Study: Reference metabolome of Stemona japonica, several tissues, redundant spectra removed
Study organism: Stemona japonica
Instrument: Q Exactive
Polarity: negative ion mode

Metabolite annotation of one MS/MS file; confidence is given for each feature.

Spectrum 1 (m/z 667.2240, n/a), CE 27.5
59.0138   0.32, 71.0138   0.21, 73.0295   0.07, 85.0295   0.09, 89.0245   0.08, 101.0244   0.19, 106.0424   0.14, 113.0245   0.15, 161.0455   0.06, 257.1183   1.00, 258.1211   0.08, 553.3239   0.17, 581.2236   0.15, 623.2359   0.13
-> Likely formula C31H40O16 ([M-H]-, ion C31H39O16-).
Peaks: m/z 59.0138 C2H3O2- | m/z 71.0138 C3H3O2- | m/z 73.0295 C3H5O2- | m/z 85.0295 C4H5O2- | m/z 89.0245 C3H5O3- | m/z 101.0244 C4H5O3- | m/z 106.0424 C7H6O-• | m/z 113.0245 C5H5O3- | m/z 161.0455 C6H9O5- | m/z 257.1183 C16H17O3- | m/z 581.2236 C28H37O13- (loss of C3H2O3) | m/z 623.2359 C30H39O14- (loss of CO2)

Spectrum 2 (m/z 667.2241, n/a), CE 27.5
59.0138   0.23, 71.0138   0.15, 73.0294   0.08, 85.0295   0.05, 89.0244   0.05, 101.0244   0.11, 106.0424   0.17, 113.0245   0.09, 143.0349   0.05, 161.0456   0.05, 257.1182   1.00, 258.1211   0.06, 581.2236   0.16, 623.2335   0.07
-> Likely formula C31H40O16 ([M-H]-, ion C31H39O16-).
Peaks: m/z 59.0138 C2H3O2- | m/z 71.0138 C3H3O2- | m/z 73.0294 C3H5O2- | m/z 85.0295 C4H5O2- | m/z 89.0244 C3H5O3- | m/z 101.0244 C4H5O3- | m/z 106.0424 C7H6O-• | m/z 113.0245 C5H5O3- | m/z 143.0349 C6H7O4- | m/z 161.0456 C6H9O5- | m/z 257.1182 C16H17O3- | m/z 581.2236 C28H37O13- (loss of C3H2O3) | m/z 623.2335 C30H39O14- (loss of CO2)

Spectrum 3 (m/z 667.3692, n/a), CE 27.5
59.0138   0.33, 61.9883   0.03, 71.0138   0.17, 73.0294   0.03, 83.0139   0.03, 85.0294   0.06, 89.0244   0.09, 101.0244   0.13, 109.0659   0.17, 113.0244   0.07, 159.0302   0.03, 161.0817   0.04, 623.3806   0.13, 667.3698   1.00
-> Likely formula C35H56O12 ([M-H]-, ion C35H55O12-).
Peaks: m/z 59.0138 C2H3O2- | m/z 71.0138 C3H3O2- | m/z 73.0294 C3H5O2- | m/z 83.0139 C4H3O2- | m/z 85.0294 C4H5O2- | m/z 89.0244 C3H5O3- | m/z 101.0244 C4H5O3- | m/z 109.0659 C7H9O- | m/z 113.0244 C5H5O3- | m/z 159.0302 C6H7O5- | m/z 161.0817 C7H13O4- | m/z 623.3806 C34H55O10- (loss of CO2) | m/z 667.3698 C35H55O12- (precursor)

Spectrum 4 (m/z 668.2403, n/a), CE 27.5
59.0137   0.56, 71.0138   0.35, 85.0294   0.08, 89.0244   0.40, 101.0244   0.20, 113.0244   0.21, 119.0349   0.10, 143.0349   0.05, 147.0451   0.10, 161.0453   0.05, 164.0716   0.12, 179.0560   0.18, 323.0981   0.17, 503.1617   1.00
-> Precursor ion composition C27H42NO18-; no structure assigned.
Peaks: m/z 59.0137 C2H3O2- | m/z 71.0138 C3H3O2- | m/z 85.0294 C4H5O2- | m/z 89.0244 C3H5O3- | m/z 101.0244 C4H5O3- | m/z 113.0244 C5H5O3- | m/z 119.0349 C4H7O4- | m/z 143.0349 C6H7O4- | m/z 147.0451 C9H7O2- | m/z 161.0453 C6H9O5- | m/z 164.0716 C9H10NO2- | m/z 179.0560 C6H11O6- | m/z 323.0981 C12H19O10- | m/z 503.1617 C18H31O16- (loss of C9H11NO2)

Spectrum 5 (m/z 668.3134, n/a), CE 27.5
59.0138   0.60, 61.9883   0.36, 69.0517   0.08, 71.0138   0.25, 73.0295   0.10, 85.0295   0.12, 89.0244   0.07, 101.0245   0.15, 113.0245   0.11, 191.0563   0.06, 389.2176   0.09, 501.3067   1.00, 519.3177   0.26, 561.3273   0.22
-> Precursor ion composition C29H50NO16-; no structure assigned.
Peaks: m/z 59.0138 C2H3O2- | m/z 71.0138 C3H3O2- | m/z 73.0295 C3H5O2- | m/z 85.0295 C4H5O2- | m/z 89.0244 C3H5O3- | m/z 101.0245 C4H5O3- | m/z 113.0245 C5H5O3- | m/z 191.0563 C7H11O6- | m/z 389.2176 C19H33O8- | m/z 501.3067 C26H45O9- (loss of C3H5NO7) | m/z 519.3177 C26H47O10- (loss of C3H3NO6) | m/z 561.3273 C28H49O11- (loss of CHNO5)

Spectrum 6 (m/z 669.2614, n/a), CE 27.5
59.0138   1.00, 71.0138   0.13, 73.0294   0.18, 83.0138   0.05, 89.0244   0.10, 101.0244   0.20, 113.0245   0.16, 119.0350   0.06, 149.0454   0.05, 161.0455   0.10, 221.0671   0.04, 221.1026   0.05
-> The ion is C28H45O18-.
Peaks: m/z 59.0138 C2H3O2- | m/z 71.0138 C3H3O2- | m/z 73.0294 C3H5O2- | m/z 83.0138 C4H3O2- | m/z 89.0244 C3H5O3- | m/z 101.0244 C4H5O3- | m/z 113.0245 C5H5O3- | m/z 119.0350 C4H7O4- | m/z 149.0454 C5H9O5- | m/z 161.0455 C6H9O5- | m/z 221.0671 C8H13O7- | m/z 221.1026 C9H17O6-

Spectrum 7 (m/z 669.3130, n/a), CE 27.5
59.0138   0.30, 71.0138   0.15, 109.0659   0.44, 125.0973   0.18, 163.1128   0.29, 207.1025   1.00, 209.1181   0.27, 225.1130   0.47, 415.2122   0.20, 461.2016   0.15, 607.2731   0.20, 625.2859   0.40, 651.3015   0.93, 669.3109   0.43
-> C33H49O14- fits the precursor and fragments; [M-H]- of C33H50O14. Structure not assigned.
Peaks: m/z 59.0138 C2H3O2- | m/z 71.0138 C3H3O2- | m/z 109.0659 C7H9O- | m/z 125.0973 C8H13O- | m/z 163.1128 C11H15O- | m/z 207.1025 C12H15O3- | m/z 209.1181 C12H17O3- | m/z 225.1130 C12H17O4- | m/z 415.2122 C24H31O6- | m/z 461.2016 C21H33O11- | m/z 625.2859 C31H45O13- (loss of C2H4O) | m/z 651.3015 C33H47O13- (loss of H2O) | m/z 669.3109 C33H49O14- (precursor)

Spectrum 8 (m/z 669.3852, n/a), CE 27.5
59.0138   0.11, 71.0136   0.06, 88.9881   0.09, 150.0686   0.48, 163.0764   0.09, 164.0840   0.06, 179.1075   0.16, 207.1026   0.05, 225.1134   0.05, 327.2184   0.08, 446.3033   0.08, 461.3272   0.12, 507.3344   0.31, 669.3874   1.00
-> Likely formula C35H58O12 ([M-H]-, ion C35H57O12-).
Peaks: m/z 59.0138 C2H3O2- | m/z 71.0136 C3H3O2- | m/z 88.9881 C2HO4- | m/z 150.0686 C9H10O2-• | m/z 163.0764 C10H11O2- | m/z 164.0840 C10H12O2-• | m/z 179.1075 C11H15O2- | m/z 207.1026 C12H15O3- | m/z 225.1134 C12H17O4- | m/z 327.2184 C18H31O5- | m/z 446.3033 C27H42O5-• | m/z 461.3272 C28H45O5- | m/z 507.3344 C29H47O7- (loss of C6H10O5) | m/z 669.3874 C35H57O12- (precursor)

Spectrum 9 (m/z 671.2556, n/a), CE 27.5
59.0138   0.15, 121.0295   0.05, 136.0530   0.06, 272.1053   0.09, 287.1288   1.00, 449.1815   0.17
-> Ion formula probably C31H43O16-.
Peaks: m/z 59.0138 C2H3O2- | m/z 121.0295 C7H5O2- | m/z 287.1288 C17H19O4- | m/z 449.1815 C23H29O9-

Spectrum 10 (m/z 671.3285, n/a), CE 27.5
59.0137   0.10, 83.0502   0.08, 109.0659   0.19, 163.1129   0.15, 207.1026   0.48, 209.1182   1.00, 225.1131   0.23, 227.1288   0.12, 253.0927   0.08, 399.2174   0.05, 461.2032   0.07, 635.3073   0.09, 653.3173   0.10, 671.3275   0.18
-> Likely formula C33H52O14 ([M-H]-, ion C33H51O14-).
Peaks: m/z 59.0137 C2H3O2- | m/z 83.0502 C5H7O- | m/z 109.0659 C7H9O- | m/z 163.1129 C11H15O- | m/z 207.1026 C12H15O3- | m/z 209.1182 C12H17O3- | m/z 225.1131 C12H17O4- | m/z 227.1288 C12H19O4- | m/z 253.0927 C9H17O8- | m/z 399.2174 C24H31O5- | m/z 461.2032 C21H33O11- | m/z 635.3073 C33H47O12- (loss of 2 H2O) | m/z 653.3173 C33H49O13- (loss of H2O) | m/z 671.3275 C33H51O14- (precursor)

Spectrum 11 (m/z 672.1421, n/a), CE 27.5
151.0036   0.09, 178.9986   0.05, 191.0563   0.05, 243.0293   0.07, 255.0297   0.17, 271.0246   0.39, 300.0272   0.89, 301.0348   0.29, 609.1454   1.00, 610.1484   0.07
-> C27H30NO19- fits the precursor and fragments; [M-H]- of C27H31NO19. Structure not assigned.
Peaks: m/z 191.0563 C7H11O6- | m/z 243.0293 C13H7O5- | m/z 300.0272 C15H8O7-• | m/z 301.0348 C15H9O7-

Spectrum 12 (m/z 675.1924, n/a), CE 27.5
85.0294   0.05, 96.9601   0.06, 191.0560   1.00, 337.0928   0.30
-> The ion is C32H35O16-.
Peaks: m/z 85.0294 C4H5O2- | m/z 191.0560 C7H11O6- | m/z 337.0928 C16H17O8-

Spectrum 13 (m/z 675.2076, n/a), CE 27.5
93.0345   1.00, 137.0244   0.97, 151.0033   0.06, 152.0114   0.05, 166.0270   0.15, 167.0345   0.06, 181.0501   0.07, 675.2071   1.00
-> Likely formula C36H36O13 ([M-H]-, ion C36H35O13-).
Peaks: m/z 93.0345 C6H5O- | m/z 137.0244 C7H5O3- | m/z 166.0270 C8H6O4-• | m/z 167.0345 C8H7O4- | m/z 181.0501 C9H9O4- | m/z 675.2071 C36H35O13- (precursor)

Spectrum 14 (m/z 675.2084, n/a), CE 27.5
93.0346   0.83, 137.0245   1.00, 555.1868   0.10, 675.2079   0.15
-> Likely formula C36H36O13 ([M-H]-, ion C36H35O13-).
Peaks: m/z 93.0346 C6H5O- | m/z 137.0245 C7H5O3- | m/z 555.1868 C29H31O11- (loss of C7H4O2) | m/z 675.2079 C36H35O13- (precursor)

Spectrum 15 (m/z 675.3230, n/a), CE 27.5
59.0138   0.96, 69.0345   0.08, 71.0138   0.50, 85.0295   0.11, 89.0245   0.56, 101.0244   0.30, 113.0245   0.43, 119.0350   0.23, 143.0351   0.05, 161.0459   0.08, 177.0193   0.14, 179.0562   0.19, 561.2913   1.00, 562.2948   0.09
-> The ion is C32H51O15-.
Peaks: m/z 59.0138 C2H3O2- | m/z 69.0345 C4H5O- | m/z 71.0138 C3H3O2- | m/z 85.0295 C4H5O2- | m/z 89.0245 C3H5O3- | m/z 101.0244 C4H5O3- | m/z 113.0245 C5H5O3- | m/z 119.0350 C4H7O4- | m/z 143.0351 C6H7O4- | m/z 161.0459 C6H9O5- | m/z 177.0193 C9H5O4- | m/z 179.0562 C6H11O6- | m/z 561.2913 C27H45O12- (loss of C5H6O3)

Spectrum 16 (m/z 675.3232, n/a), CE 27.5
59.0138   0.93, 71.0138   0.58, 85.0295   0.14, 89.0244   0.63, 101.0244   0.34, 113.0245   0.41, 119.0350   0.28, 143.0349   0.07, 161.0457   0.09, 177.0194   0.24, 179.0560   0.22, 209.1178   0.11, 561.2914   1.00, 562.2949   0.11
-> The ion is C32H51O15-.
Peaks: m/z 59.0138 C2H3O2- | m/z 71.0138 C3H3O2- | m/z 85.0295 C4H5O2- | m/z 89.0244 C3H5O3- | m/z 101.0244 C4H5O3- | m/z 113.0245 C5H5O3- | m/z 119.0350 C4H7O4- | m/z 143.0349 C6H7O4- | m/z 161.0457 C6H9O5- | m/z 177.0194 C9H5O4- | m/z 179.0560 C6H11O6- | m/z 209.1178 C12H17O3- | m/z 561.2914 C27H45O12- (loss of C5H6O3)

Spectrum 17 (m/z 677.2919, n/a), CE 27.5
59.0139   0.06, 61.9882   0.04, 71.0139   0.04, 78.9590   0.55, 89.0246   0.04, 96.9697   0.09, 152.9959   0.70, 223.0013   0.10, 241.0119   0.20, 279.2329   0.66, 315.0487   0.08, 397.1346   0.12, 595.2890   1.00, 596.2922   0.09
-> Unassigned.

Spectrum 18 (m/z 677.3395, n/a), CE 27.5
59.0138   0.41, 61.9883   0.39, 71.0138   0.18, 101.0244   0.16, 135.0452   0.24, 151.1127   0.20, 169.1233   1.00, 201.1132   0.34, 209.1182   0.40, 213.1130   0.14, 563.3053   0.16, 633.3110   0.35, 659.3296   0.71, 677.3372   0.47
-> The ion is C32H53O15-.
Peaks: m/z 59.0138 C2H3O2- | m/z 71.0138 C3H3O2- | m/z 101.0244 C4H5O3- | m/z 135.0452 C8H7O2- | m/z 151.1127 C10H15O- | m/z 169.1233 C10H17O2- | m/z 201.1132 C10H17O4- | m/z 209.1182 C12H17O3- | m/z 213.1130 C11H17O4- | m/z 633.3110 C30H49O14- (loss of C2H4O) | m/z 659.3296 C32H51O14- (loss of H2O) | m/z 677.3372 C32H53O15- (precursor)

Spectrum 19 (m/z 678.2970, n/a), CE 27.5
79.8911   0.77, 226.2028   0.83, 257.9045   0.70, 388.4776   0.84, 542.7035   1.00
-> No annotation.

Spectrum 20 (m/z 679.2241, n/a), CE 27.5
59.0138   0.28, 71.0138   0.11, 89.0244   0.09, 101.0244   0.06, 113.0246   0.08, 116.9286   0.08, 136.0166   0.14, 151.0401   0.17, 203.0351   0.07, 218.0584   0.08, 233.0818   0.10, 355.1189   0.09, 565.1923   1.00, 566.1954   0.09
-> The ion is C32H39O16-.
Peaks: m/z 59.0138 C2H3O2- | m/z 71.0138 C3H3O2- | m/z 89.0244 C3H5O3- | m/z 101.0244 C4H5O3- | m/z 113.0246 C5H5O3- | m/z 136.0166 C7H4O3-• | m/z 151.0401 C8H7O3- | m/z 203.0351 C11H7O4- | m/z 233.0818 C13H13O4- | m/z 355.1189 C20H19O6- | m/z 565.1923 C27H33O13- (loss of C5H6O3)

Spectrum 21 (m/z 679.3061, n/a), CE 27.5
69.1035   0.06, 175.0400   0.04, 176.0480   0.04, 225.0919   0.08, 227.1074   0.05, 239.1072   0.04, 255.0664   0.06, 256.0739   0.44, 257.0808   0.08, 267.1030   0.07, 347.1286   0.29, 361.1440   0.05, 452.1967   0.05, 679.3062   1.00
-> No annotation.

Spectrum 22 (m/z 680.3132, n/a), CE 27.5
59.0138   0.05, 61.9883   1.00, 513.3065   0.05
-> Formula only (level 4): ion C30H50NO16-; adduct uncertain.
Peaks: m/z 59.0138 C2H3O2- | m/z 513.3065 C27H45O9- (loss of C3H5NO7)

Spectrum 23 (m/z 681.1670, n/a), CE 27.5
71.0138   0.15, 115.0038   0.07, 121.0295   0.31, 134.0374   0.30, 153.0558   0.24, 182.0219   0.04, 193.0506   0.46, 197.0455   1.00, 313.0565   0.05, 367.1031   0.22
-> Likely formula C30H34O18 ([M-H]-, ion C30H33O18-).
Peaks: m/z 71.0138 C3H3O2- | m/z 115.0038 C4H3O4- | m/z 121.0295 C7H5O2- | m/z 134.0374 C8H6O2-• | m/z 153.0558 C8H9O3- | m/z 193.0506 C10H9O4- | m/z 197.0455 C9H9O5- | m/z 313.0565 C13H13O9- | m/z 367.1031 C17H19O9-

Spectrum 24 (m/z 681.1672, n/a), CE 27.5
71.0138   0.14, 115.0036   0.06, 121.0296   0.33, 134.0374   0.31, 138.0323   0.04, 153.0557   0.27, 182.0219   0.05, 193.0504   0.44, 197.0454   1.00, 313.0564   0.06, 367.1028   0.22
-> Likely formula C30H34O18 ([M-H]-, ion C30H33O18-).
Peaks: m/z 71.0138 C3H3O2- | m/z 115.0036 C4H3O4- | m/z 121.0296 C7H5O2- | m/z 134.0374 C8H6O2-• | m/z 153.0557 C8H9O3- | m/z 193.0504 C10H9O4- | m/z 197.0454 C9H9O5- | m/z 313.0564 C13H13O9- | m/z 367.1028 C17H19O9-

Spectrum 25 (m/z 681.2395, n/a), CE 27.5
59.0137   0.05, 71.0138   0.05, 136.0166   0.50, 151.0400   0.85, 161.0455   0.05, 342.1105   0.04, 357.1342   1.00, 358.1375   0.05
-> Likely formula C32H42O16 ([M-H]-, ion C32H41O16-). Class: Lignan glycosides.
Candidates for C32H42O16 [M-H]-, with the chance of each: Pinoresinol diglucoside, COc1cc(C2OCC3C(c4ccc(OC5OC(CO)C(O)C(O)C5O)c(OC)c4)OCC23)ccc1OC1OC(CO)C(O)C(O)C1O: 0.20 | COc1cc(C2OCC3C(c4ccc(OC5OC(CO)C(O)C(O)C5OC5OC(CO)C(O)C(O)C5O)c(OC)c4)OCC23)ccc1O: 0.11 | something else: 0.69
Peaks: m/z 59.0137 C2H3O2- | m/z 71.0138 C3H3O2- | m/z 136.0166 C7H4O3-• | m/z 151.0400 C8H7O3- | m/z 161.0455 C6H9O5- | m/z 357.1342 C20H21O6-

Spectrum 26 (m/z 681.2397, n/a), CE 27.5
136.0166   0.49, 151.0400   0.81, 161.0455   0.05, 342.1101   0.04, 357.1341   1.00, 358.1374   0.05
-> Likely formula C32H42O16 ([M-H]-, ion C32H41O16-). Class: Lignan glycosides.
Candidates for C32H42O16 [M-H]-, with the chance of each: Pinoresinol diglucoside, COc1cc(C2OCC3C(c4ccc(OC5OC(CO)C(O)C(O)C5O)c(OC)c4)OCC23)ccc1OC1OC(CO)C(O)C(O)C1O: 0.20 | COc1cc(C2OCC3C(c4ccc(OC5OC(CO)C(O)C(O)C5OC5OC(CO)C(O)C(O)C5O)c(OC)c4)OCC23)ccc1O: 0.11 | something else: 0.69
Peaks: m/z 136.0166 C7H4O3-• | m/z 151.0400 C8H7O3- | m/z 161.0455 C6H9O5- | m/z 357.1341 C20H21O6-

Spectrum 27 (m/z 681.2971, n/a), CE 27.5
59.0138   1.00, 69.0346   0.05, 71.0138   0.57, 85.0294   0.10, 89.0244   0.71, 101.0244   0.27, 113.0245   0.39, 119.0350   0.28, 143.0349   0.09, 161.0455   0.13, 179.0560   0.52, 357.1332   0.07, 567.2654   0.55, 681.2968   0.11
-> The ion is C30H49O17-.
Peaks: m/z 59.0138 C2H3O2- | m/z 69.0346 C4H5O- | m/z 71.0138 C3H3O2- | m/z 85.0294 C4H5O2- | m/z 89.0244 C3H5O3- | m/z 101.0244 C4H5O3- | m/z 113.0245 C5H5O3- | m/z 119.0350 C4H7O4- | m/z 143.0349 C6H7O4- | m/z 161.0455 C6H9O5- | m/z 179.0560 C6H11O6- | m/z 357.1332 C20H21O6- | m/z 567.2654 C25H43O14- (loss of C5H6O3) | m/z 681.2968 C30H49O17- (precursor)

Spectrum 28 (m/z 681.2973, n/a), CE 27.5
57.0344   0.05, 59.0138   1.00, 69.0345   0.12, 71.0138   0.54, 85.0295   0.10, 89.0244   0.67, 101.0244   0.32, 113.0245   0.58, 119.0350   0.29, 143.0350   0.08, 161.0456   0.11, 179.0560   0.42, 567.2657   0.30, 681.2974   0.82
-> The ion is C30H49O17-.
Peaks: m/z 57.0344 C3H5O- | m/z 59.0138 C2H3O2- | m/z 69.0345 C4H5O- | m/z 71.0138 C3H3O2- | m/z 85.0295 C4H5O2- | m/z 89.0244 C3H5O3- | m/z 101.0244 C4H5O3- | m/z 113.0245 C5H5O3- | m/z 119.0350 C4H7O4- | m/z 143.0350 C6H7O4- | m/z 161.0456 C6H9O5- | m/z 179.0560 C6H11O6- | m/z 567.2657 C25H43O14- (loss of C5H6O3) | m/z 681.2974 C30H49O17- (precursor)

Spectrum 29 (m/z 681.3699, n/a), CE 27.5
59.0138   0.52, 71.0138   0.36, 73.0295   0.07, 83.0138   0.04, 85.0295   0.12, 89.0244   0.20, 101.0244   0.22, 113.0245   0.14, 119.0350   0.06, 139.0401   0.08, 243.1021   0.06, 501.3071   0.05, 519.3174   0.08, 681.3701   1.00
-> Likely formula C32H58O15 ([M-H]-, ion C32H57O15-).
Peaks: m/z 59.0138 C2H3O2- | m/z 71.0138 C3H3O2- | m/z 73.0295 C3H5O2- | m/z 83.0138 C4H3O2- | m/z 85.0295 C4H5O2- | m/z 89.0244 C3H5O3- | m/z 101.0244 C4H5O3- | m/z 113.0245 C5H5O3- | m/z 119.0350 C4H7O4- | m/z 139.0401 C7H7O3- | m/z 243.1021 C15H15O3- | m/z 501.3071 C26H45O9- (loss of C6H12O6) | m/z 519.3174 C26H47O10- (loss of C6H10O5) | m/z 681.3701 C32H57O15- (precursor)

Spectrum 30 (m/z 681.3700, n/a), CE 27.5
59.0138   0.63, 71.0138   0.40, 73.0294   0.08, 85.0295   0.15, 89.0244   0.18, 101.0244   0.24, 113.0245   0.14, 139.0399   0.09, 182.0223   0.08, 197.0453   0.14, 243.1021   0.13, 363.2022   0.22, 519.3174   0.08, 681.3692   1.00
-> The ion is C32H57O15-.
Peaks: m/z 59.0138 C2H3O2- | m/z 71.0138 C3H3O2- | m/z 73.0294 C3H5O2- | m/z 85.0295 C4H5O2- | m/z 89.0244 C3H5O3- | m/z 101.0244 C4H5O3- | m/z 113.0245 C5H5O3- | m/z 139.0399 C7H7O3- | m/z 182.0223 C8H6O5-• | m/z 197.0453 C9H9O5- | m/z 243.1021 C15H15O3- | m/z 363.2022 C17H31O8- | m/z 519.3174 C26H47O10- (loss of C6H10O5) | m/z 681.3692 C32H57O15- (precursor)

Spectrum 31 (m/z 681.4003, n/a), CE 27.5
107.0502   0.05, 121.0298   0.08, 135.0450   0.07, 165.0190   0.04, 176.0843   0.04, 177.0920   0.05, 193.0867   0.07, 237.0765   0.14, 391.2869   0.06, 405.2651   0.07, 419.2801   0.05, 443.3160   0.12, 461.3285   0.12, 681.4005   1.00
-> Ion formula probably C40H57O9-.
Peaks: m/z 107.0502 C7H7O- | m/z 121.0298 C7H5O2- | m/z 135.0450 C8H7O2- | m/z 165.0190 C8H5O4- | m/z 176.0843 C11H12O2-• | m/z 177.0920 C11H13O2- | m/z 193.0867 C11H13O3- | m/z 237.0765 C12H13O5- | m/z 391.2869 C24H39O4- | m/z 405.2651 C24H37O5- | m/z 419.2801 C25H39O5- | m/z 443.3160 C28H43O4- | m/z 461.3285 C28H45O5- | m/z 681.4005 C40H57O9- (precursor)

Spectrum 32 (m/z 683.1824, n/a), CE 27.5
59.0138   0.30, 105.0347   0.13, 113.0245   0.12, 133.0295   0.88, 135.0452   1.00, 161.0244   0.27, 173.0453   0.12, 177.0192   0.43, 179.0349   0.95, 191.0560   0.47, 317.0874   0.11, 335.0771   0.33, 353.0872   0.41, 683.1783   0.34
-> Likely formula C30H36O18 ([M-H]-, ion C30H35O18-).
Peaks: m/z 59.0138 C2H3O2- | m/z 105.0347 C7H5O- | m/z 113.0245 C5H5O3- | m/z 133.0295 C8H5O2- | m/z 135.0452 C8H7O2- | m/z 161.0244 C9H5O3- | m/z 173.0453 C7H9O5- | m/z 177.0192 C9H5O4- | m/z 179.0349 C9H7O4- | m/z 191.0560 C7H11O6- | m/z 317.0874 C13H17O9- | m/z 335.0771 C16H15O8- | m/z 353.0872 C16H17O9- | m/z 683.1783 C30H35O18- (precursor)

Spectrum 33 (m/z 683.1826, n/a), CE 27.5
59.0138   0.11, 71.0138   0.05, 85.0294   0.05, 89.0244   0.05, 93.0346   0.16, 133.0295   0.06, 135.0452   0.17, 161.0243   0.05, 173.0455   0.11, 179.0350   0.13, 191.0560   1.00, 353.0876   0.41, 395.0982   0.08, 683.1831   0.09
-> Likely formula C30H36O18 ([M-H]-, ion C30H35O18-).
Peaks: m/z 59.0138 C2H3O2- | m/z 71.0138 C3H3O2- | m/z 85.0294 C4H5O2- | m/z 89.0244 C3H5O3- | m/z 93.0346 C6H5O- | m/z 133.0295 C8H5O2- | m/z 135.0452 C8H7O2- | m/z 161.0243 C9H5O3- | m/z 173.0455 C7H9O5- | m/z 179.0350 C9H7O4- | m/z 191.0560 C7H11O6- | m/z 353.0876 C16H17O9- | m/z 395.0982 C18H19O10- | m/z 683.1831 C30H35O18- (precursor)
